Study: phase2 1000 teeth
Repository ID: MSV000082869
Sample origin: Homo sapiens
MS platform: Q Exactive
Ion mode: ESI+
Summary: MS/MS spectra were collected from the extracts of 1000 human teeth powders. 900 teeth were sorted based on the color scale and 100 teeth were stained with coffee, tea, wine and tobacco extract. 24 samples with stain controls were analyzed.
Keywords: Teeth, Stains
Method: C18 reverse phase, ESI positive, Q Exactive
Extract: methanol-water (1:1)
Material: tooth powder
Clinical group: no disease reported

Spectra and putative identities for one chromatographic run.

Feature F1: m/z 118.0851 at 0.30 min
- abundant: 101.0588 [C5H9O2+ (loss of NH3)]; 118.0852 [precursor]
- less abundant: 76.0752 [C3H10NO+ (loss of C2H2O)]; 100.0748 [C5H10NO+ (loss of H2O)]
- low abundance: 82.0646 [C5H8N+ (loss of 2 H2O)]; 83.0485 [C5H7O+ (loss of H2O + NH3)]
Composition C5H12NO2+; not identified further.

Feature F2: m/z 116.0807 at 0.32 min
- abundant: 98.0704 [C4H8N3+ (loss of H2O)]; 116.0806 [precursor]
- low abundance: 98.0954
Ion C4H10N3O+, likely [M+H]+ of C4H9N3O; structure open.

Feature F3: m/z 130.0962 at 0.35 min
- abundant: 84.0438 [C4H6NO+ (loss of CH6N2)]; 112.0859 [C5H10N3+ (loss of H2O)]; 130.0964 [precursor]
- less abundant: 84.0801; 98.0704 [C4H8N3+ (loss of CH4O)]
Composition C5H12N3O+; not identified further.
Structure candidates for C5H11N3O [M+H]+, most likely first: 0.06 2-hydroxypyrrolidine-1-carboximidamide, N=C(N)N1CCCC1O | 0.05 4-guanidinobutanal, N=C(N)NCCCC=O | 0.89 other

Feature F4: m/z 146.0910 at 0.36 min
- abundant: 86.0594 [C4H8NO+ (loss of CH4N2O)]; 87.0434 [C4H7O2+ (loss of CH5N3)]; 146.0910 [precursor]
- less abundant: 84.0802; 104.0697 [C4H10NO2+ (loss of CH2N2)]; 128.0811 [C5H10N3O+ (loss of H2O)]; 128.1058
- low abundance: 100.0206; 100.0748; 101.0590; 111.0543 [C5H7N2O+ (loss of H2O + NH3)]; 114.0652 [C4H8N3O+ (loss of CH4O)]; 128.0701; 129.0646 [C5H9N2O2+ (loss of NH3)]; 129.1013; 129.1099
Ion C5H12N3O2+, likely [M+H]+ of C5H11N3O2; structure open.
Structure candidates for C5H11N3O2 [M+H]+, most likely first: 0.49 4-guanidinobutanoic acid, NC(N)=NCCCC(=O)O | 0.08 4-(hydrazinylmethylideneamino)butanoic acid, NN=CNCCCC(=O)O | 0.43 other

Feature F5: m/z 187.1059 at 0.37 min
- abundant: 84.0438 [C4H6NO+]; 116.0696 [C5H10NO2+ (loss of C3H5NO)]; 187.1060 [precursor]
- less abundant: 127.0854 [C6H11N2O+ (loss of C2H4O2)]; 128.0694 [C6H10NO2+ (loss of C2H5NO)]
- low abundance: 76.0389 [C2H6NO2+]; 84.0802 [C5H10N+]; 86.0594 [C4H8NO+]; 88.0750 [C4H10NO+ (loss of C4H5NO2)]; 98.0592 [C5H8NO+ (loss of C3H7NO2)]; 100.0748 [C5H10NO+ (loss of C3H5NO2)]; 113.0700 [C5H9N2O+ (loss of C3H6O2)]; 124.0746 [C7H10NO+ (loss of CH5NO2)]; 127.0573; 128.0805; 141.0644 [C6H9N2O2+ (loss of C2H6O)]; 141.1008 [C7H13N2O+ (loss of CH2O2)]; 142.0852 [C7H12NO2+ (loss of CH3NO)]; 169.0585; 169.0947; 170.0797 [C8H12NO3+ (loss of NH3)]; 170.1160
Ion C8H15N2O3+, likely [M+H]+ of C8H14N2O3; structure open. Likely class: Carboxylic acids and derivatives.

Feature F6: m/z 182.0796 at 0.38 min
- abundant: 123.0429 [C7H7O2+ (loss of C2H5NO)]; 136.0745 [C8H10NO+ (loss of CH2O2)]; 165.0532 [C9H9O3+ (loss of NH3)]
- less abundant: 119.0481 [C8H7O+ (loss of CH5NO2)]; 147.0427 [C9H7O2+ (loss of H2O + NH3)]
- low abundance: 91.0534 [C7H7+ (loss of C2H5NO3)]; 165.1005; 182.0781 [precursor]
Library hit: Tyrosine; C9H11NO3; [M+H]+; C(=O)(O)C(N)Cc1ccc(O)cc1. Compound class: Carboxylic acids and derivatives.

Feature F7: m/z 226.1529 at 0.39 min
- abundant: 209.1265 [C11H17N2O2+ (loss of NH3)]; 226.1530 [precursor]
- less abundant: 125.0698 [C6H9N2O+]; 129.1010 [C6H13N2O+ (loss of C5H7NO)]
- low abundance: 84.0801 [C5H10N+]; 181.1318 [C10H17N2O+ (loss of CH3NO)]
Ion C11H20N3O2+, likely [M+H]+ of C11H19N3O2; structure open. Likely class: Carboxylic acids and derivatives.
Structure candidates for C11H19N3O2 [M+H]+, most likely first: 0.40 NCCCCC1NC(=O)C2CCCN2C1=O | 0.60 other

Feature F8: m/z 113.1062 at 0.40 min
- abundant: 113.1062 [precursor]
- less abundant: 85.0754 [C4H9N2+ (loss of C2H4)]; 96.0799 [C6H10N+ (loss of NH3)]
- low abundance: 79.0537; 82.0645 [C5H8N+ (loss of CH5N)]; 85.0277; 86.0593; 95.0596; 96.0435; 96.0627; 97.0468
Ion C6H13N2+, likely [M+H]+ of C6H12N2; structure open.

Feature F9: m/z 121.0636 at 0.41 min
- abundant: 93.0691 [C7H9+ (loss of CO)]; 103.0533 [C8H7+ (loss of H2O)]; 121.0637 [precursor]
- less abundant: 91.0534 [C7H7+ (loss of CH2O)]
- low abundance: 95.0482 [C6H7O+ (loss of C2H2)]
Composition C8H9O+; not identified further.

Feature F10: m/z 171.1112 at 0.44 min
- abundant: 86.0594 [C4H8NO+ (loss of C4H7NO)]; 86.0958 [C5H12N+ (loss of C3H3NO2)]; 171.1109 [precursor]
- less abundant: 84.0802 [C5H10N+ (loss of C3H5NO2)]; 141.1010 [C7H13N2O+ (loss of CH2O)]; 143.1166 [C7H15N2O+ (loss of CO)]; 153.1008 [C8H13N2O+ (loss of H2O)]
- low abundance: 75.0549 [C2H7N2O+ (loss of C6H8O)]; 98.0592 [C5H8NO+ (loss of C3H7NO)]; 112.0747 [C6H10NO+ (loss of C2H5NO)]; 125.0699 [C6H9N2O+ (loss of C2H6O)]; 125.1062 [C7H13N2+ (loss of CH2O2)]; 126.0538 [C6H8NO2+ (loss of C2H7N)]; 144.0643; 154.1213
Composition C8H15N2O2+; not identified further.

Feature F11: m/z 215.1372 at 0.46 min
- abundant: 116.0696 [C5H10NO2+ (loss of C5H9NO)]; 215.1376 [precursor]
- less abundant: 84.0802 [C5H10N+]; 98.0592 [C5H8NO+]
- low abundance: 84.0438 [C4H6NO+]; 86.0594 [C4H8NO+]; 86.0958 [C5H12N+]; 112.0747 [C6H10NO+]; 115.0857 [C5H11N2O+]; 126.0539 [C6H8NO2+ (loss of C4H11NO)]; 169.0957 [C8H13N2O2+ (loss of C2H6O)]; 169.1320 [C9H17N2O+ (loss of CH2O2)]; 197.0906; 198.0743
Ion C10H19N2O3+, likely [M+H]+ of C10H18N2O3; structure open. Likely class: Carboxylic acids and derivatives.

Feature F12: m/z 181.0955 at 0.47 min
- abundant: 181.0954 [precursor]
- less abundant: 125.0699 [C6H9N2O+ (loss of C3H4O)]; 153.1010 [C8H13N2O+ (loss of CO)]; 163.0849 [C9H11N2O+ (loss of H2O)]; 164.1055
- low abundance: 82.0645 [C5H8N+ (loss of C4H5NO2)]; 84.0438 [C4H6NO+ (loss of C5H7NO)]; 84.0802 [C5H10N+ (loss of C4H3NO2)]; 86.0957; 94.0643 [C6H8N+ (loss of C3H5NO2)]; 97.0752 [C5H9N2+ (loss of C4H4O2)]; 121.0750 [C7H9N2+ (loss of C2H4O2)]; 122.0590 [C7H8NO+ (loss of C2H5NO)]; 135.0903 [C8H11N2+ (loss of CH2O2)]; 136.0747 [C8H10NO+ (loss of CH3NO)]; 136.1107; 138.0901 [C8H12NO+ (loss of HNCO)]; 139.0854 [C7H11N2O+ (loss of C2H2O)]; 150.0900; 153.0647 [C7H9N2O2+ (loss of C2H4)]; 163.1215; 164.0692 [C9H10NO2+ (loss of NH3)]
Composition C9H13N2O2+; not identified further.

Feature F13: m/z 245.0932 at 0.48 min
- abundant: 181.0956 [C9H13N2O2+ (loss of CH4OS)]
- less abundant: 86.0958 [C5H12N+]; 125.0699 [C6H9N2O+]; 132.0644 [C5H10NO3+]; 245.0933 [precursor]
- low abundance: 153.0646 [C7H9N2O2+ (loss of C3H8OS)]; 153.1008 [C8H13N2O+ (loss of C2H4O2S)]; 227.0830 [C10H15N2O2S+ (loss of H2O)]
Ion C10H17N2O3S+, likely [M+H]+ of C10H16N2O3S; structure open. Likely class: Carboxylic acids and derivatives.
Structure candidates for C10H16N2O3S [M+H]+, most likely first: 0.50 Cyclo(L-Pro-OMet), C[S+]([O-])CCC1NC(=O)C2CCCN2C1=O | 0.50 other

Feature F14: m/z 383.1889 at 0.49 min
- abundant: 116.0696 [C5H10NO2+]; 173.0906 [C7H13N2O3+]; 286.1368 [C12H20N3O5+ (loss of C5H7NO)]; 383.1893 [precursor]
- less abundant: 86.0593 [C4H8NO+]; 143.0803 [C6H11N2O2+]; 171.0749 [C7H11N2O3+]
- low abundance: 110.0703 [C5H8N3+]; 114.0540 [C5H8NO2+]; 115.0856 [C5H11N2O+]; 127.0854 [C6H11N2O+]; 142.0487 [C6H8NO3+]; 155.0801 [C7H11N2O2+]; 183.1112 [C9H15N2O2+]; 185.1268 [C9H17N2O2+]; 211.1056 [C10H15N2O3+]; 213.1215 [C10H17N2O3+]; 268.1259 [C12H18N3O4+]; 270.1421 [C12H20N3O4+]; 296.1212 [C13H18N3O5+ (loss of C4H9NO)]
Ion C17H27N4O6+, likely [M+H]+ of C17H26N4O6; structure open.
Structure candidates for C17H26N4O6 [M+H]+, most likely first: 0.22 O=C(O)C1CCCN1C(=O)CNC(=O)C1CC(O)CN1C(=O)C1CCCN1 (in silico) | 0.78 other

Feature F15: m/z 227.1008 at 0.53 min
- abundant: 84.0438 [C4H6NO+]; 116.0696 [C5H10NO2+]; 181.0956 [C9H13N2O2+ (loss of CH2O2)]; 209.0903 [C10H13N2O3+ (loss of H2O)]; 227.1008 [precursor]
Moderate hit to PyroGlu-Pro, O=C1CCC(C(=O)N2CCCC2C(=O)O)N1; C10H14N2O4 as [M+H]+. The formula is firmer than the structure. Belongs to Organic acids and derivatives > Carboxylic acids and derivatives.

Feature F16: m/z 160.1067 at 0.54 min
- abundant: 101.0589 [C5H9O2+ (loss of CH5N3)]; 160.1065 [precursor]
- less abundant: 100.0749 [C5H10NO+ (loss of CH4N2O)]
- low abundance: 86.0594 [C4H8NO+ (loss of C2H6N2O)]; 113.9628; 118.0853 [C5H12NO2+ (loss of CH2N2)]; 128.0804 [C5H10N3O+ (loss of CH4O)]
Ion C6H14N3O2+, likely [M+H]+ of C6H13N3O2; structure open.
Structure candidates for C6H13N3O2 [M+H]+, most likely first: 0.38 Guanidinobutyric acid methyl ester, COC(=O)CCCNC(=N)N | 0.07 delta-guanidinovaleric acid, N=C(N)NCCCCC(=O)O | 0.55 other

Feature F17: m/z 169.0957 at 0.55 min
- abundant: 127.0855 [C6H11N2O+ (loss of C2H2O)]; 151.0853 [C8H11N2O+ (loss of H2O)]; 169.0958 [precursor]
- less abundant: 98.0592 [C5H8NO+ (loss of C3H5NO)]; 123.0906 [C7H11N2+ (loss of CH2O2)]; 124.0747 [C7H10NO+ (loss of CH3NO)]; 141.1010 [C7H13N2O+ (loss of CO)]
- low abundance: 82.0646 [C5H8N+ (loss of C3H5NO2)]; 83.0598 [C4H7N2+ (loss of C4H6O2)]; 84.0438 [C4H6NO+ (loss of C4H7NO)]; 96.0800 [C6H10N+ (loss of C2H3NO2)]; 99.0909 [C5H11N2+ (loss of C3H2O2)]; 100.0749 [C5H10NO+ (loss of C3H3NO)]; 110.0591 [C6H8NO+ (loss of C2H5NO)]; 113.0700 [C5H9N2O+ (loss of C3H4O)]; 115.0856 [C5H11N2O+ (loss of C3H2O)]; 125.0699 [C6H9N2O+ (loss of C2H4O)]; 151.1212; 152.0694 [C8H10NO2+ (loss of NH3)]; 152.1057
Composition C8H13N2O2+; not identified further.

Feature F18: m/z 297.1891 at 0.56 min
- abundant: 129.1011 [C6H13N2O+]
- less abundant: 115.0856 [C5H11N2O+]; 141.1010 [C7H13N2O+]; 169.0958 [C8H13N2O2+]; 169.1321 [C9H17N2O+]; 200.1376 [C9H18N3O2+ (loss of C5H7NO)]; 210.1220 [C10H16N3O2+ (loss of C4H9NO)]; 297.1894 [precursor]
- low abundance: 127.0855 [C6H11N2O+]; 155.0801 [C7H11N2O2+]; 197.1266 [C10H17N2O2+]; 226.1169 [C10H16N3O3+ (loss of C4H9N)]; 254.1476 [C12H20N3O3+ (loss of C2H5N)]
Tentative composition C14H25N4O3+.
Structure candidates for C14H24N4O3 [M+H]+, most likely first: 0.09 CC1NC(=O)C(CCCCN)NC(=O)C2CCCN2C1=O | 0.05 CC1NC(=O)C2CCCN2C(=O)C(CCCN)N(C)C1=O (in silico) | 0.04 CC1NC(=O)C2CCCN2C(=O)C(CCCCN)NC1=O (in silico) | 0.82 other

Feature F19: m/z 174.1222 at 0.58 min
- abundant: 115.0744 [C6H11O2+ (loss of CH5N3)]; 174.1223 [precursor]
- low abundance: 100.0748 [C5H10NO+ (loss of C2H6N2O)]; 132.1007 [C6H14NO2+ (loss of CH2N2)]
Ion C7H16N3O2+, likely [M+H]+ of C7H15N3O2; structure open.

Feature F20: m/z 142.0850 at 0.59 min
- abundant: 96.0800 [C6H10N+ (loss of CH2O2)]; 114.0904 [C6H12NO+ (loss of CO)]; 124.0747 [C7H10NO+ (loss of H2O)]; 142.0851 [precursor]
- less abundant: 100.0748 [C5H10NO+ (loss of C2H2O)]; 100.0940; 113.9627
- low abundance: 79.0538 [C6H7+ (loss of CH5NO2)]; 81.0694 [C6H9+ (loss of CH3NO2)]; 82.0646 [C5H8N+ (loss of C2H4O2)]; 83.0486 [C5H7O+ (loss of C2H5NO)]; 83.0679; 90.9469; 96.0436 [C5H6NO+ (loss of C2H6O)]; 97.0640 [C6H9O+ (loss of CH3NO)]; 98.0593 [C5H8NO+ (loss of C2H4O)]; 99.0908; 106.0642 [C7H8N+ (loss of 2 H2O)]; 108.9573; 110.0592 [C6H8NO+ (loss of CH4O)]; 125.0586 [C7H9O2+ (loss of NH3)]; 131.9731
Composition C7H12NO2+; not identified further.

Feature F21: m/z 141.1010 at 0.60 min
- abundant: 99.0908 [C5H11N2+ (loss of C2H2O)]
- less abundant: 82.0646 [C5H8N+ (loss of C2H5NO)]; 85.0754 [C4H9N2+ (loss of C3H4O)]; 141.1010 [precursor]
- low abundance: 100.0748 [C5H10NO+ (loss of C2H3N)]
Composition C7H13N2O+; not identified further.

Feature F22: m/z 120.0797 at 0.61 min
- abundant: 120.0798 [precursor]
- less abundant: 103.0534 [C8H7+ (loss of NH3)]
- low abundance: 91.0535 [C7H7+ (loss of CH3N)]; 92.0487 [C6H6N+ (loss of C2H4)]; 93.0691 [C7H9+ (loss of HCN)]
Composition C8H10N+; not identified further.

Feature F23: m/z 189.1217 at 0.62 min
- abundant: 86.0957 [C5H12N+]; 132.1007 [C6H14NO2+ (loss of C2H3NO)]; 143.1166 [C7H15N2O+ (loss of CH2O2)]
Ion C8H17N2O3+, likely [M+H]+ of C8H16N2O3; structure open. Likely class: Carboxylic acids and derivatives.
Structure candidates for C8H16N2O3 [M+H]+, most likely first: 0.16 Gly-Ile, CCC(C)C(NC(=O)CN)C(=O)O | 0.12 Gly-Leu, CC(C)CC(NC(=O)CN)C(=O)O | 0.72 other

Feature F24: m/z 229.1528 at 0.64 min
- abundant: 229.1528 [precursor]
- less abundant: 116.0696 [C5H10NO2+]; 183.1114 [C9H15N2O2+ (loss of C2H6O)]; 183.1475 [C10H19N2O+ (loss of CH2O2)]
- low abundance: 84.0438 [C4H6NO+]; 84.0801 [C5H10N+]; 86.0958 [C5H12N+]; 98.0592 [C5H8NO+]; 100.0747 [C5H10NO+]; 112.0748 [C6H10NO+]; 114.0540 [C5H8NO2+]; 115.0856 [C5H11N2O+]; 129.1011 [C6H13N2O+]; 130.1049; 132.1008 [C6H14NO2+ (loss of C5H7NO)]; 138.0901 [C8H12NO+ (loss of C3H9NO2)]; 140.0694 [C7H10NO2+ (loss of C4H11NO)]; 144.0644 [C6H10NO3+ (loss of C5H11N)]; 155.1166 [C8H15N2O+ (loss of C3H6O2)]; 211.1059; 211.1394; 212.1448
Ion C11H21N2O3+, likely [M+H]+ of C11H20N2O3; structure open. Likely class: Carboxylic acids and derivatives.

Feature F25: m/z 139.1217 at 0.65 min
- abundant: 122.0953 [C8H12N+ (loss of NH3)]; 139.1217 [precursor]
- less abundant: 80.0490 [C5H6N+ (loss of C3H9N)]; 94.0643 [C6H8N+ (loss of C2H7N)]; 121.0750
- low abundance: 97.0752 [C5H9N2+ (loss of C3H6)]; 111.0907 [C6H11N2+ (loss of C2H4)]; 122.0593
Composition C8H15N2+; not identified further.
